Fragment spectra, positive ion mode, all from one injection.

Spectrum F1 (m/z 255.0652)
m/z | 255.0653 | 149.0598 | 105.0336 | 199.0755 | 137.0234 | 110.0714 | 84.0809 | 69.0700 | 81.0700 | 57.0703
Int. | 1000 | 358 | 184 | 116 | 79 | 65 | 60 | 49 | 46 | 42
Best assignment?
Precursor ion composition C15H11O4+; no structure assigned. tR 2.6 min.

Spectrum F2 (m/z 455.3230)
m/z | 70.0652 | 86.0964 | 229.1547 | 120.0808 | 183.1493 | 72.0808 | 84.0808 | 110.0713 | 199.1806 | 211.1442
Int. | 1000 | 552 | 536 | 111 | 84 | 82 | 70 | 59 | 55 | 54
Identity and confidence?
Composition C23H43N4O5+; not identified further. Class: Polypeptides. (p = 1.00). tR 2.5 min.

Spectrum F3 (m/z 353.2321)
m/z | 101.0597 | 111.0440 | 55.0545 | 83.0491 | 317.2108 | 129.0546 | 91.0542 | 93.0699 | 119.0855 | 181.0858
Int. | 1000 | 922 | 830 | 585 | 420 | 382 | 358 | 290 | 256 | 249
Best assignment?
Composition C20H33O5+; not identified further. (p = 1.00). tR 2.6 min.

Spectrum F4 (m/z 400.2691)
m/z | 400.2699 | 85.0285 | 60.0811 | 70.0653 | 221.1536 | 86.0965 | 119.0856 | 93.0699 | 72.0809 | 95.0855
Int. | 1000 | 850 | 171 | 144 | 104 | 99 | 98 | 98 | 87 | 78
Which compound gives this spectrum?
[M+H]+ of CAR 14:2;O2, C21H37NO6 (rule-based lipid annotation). The places of the oxygens and of any double bond are not determined. tR 2.6 min.

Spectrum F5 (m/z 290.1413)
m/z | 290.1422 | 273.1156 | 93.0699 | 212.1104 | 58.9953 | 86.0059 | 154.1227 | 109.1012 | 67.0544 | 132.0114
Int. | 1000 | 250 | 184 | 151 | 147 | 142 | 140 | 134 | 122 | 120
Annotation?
C13H24NO4S+; most likely C13H23NO4S as [M+H]+. No structure assigned. Class: Carboxylic acids and derivatives. (p = 0.99). tR 2.6 min.
Possible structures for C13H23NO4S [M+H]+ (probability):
0.19 COC(=O)CCCCCCCC1NC(C(=O)O)CS1 (in silico)
0.81 none of these

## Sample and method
Species: Mus musculus
MS platform: Q Exactive
Method: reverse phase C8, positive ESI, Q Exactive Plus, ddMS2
Health: healthy
Treatment: uninfected control
Material: cecum tissue
Time: 12 days post infection
Study: Mice GIMap Large-Intestine Positive
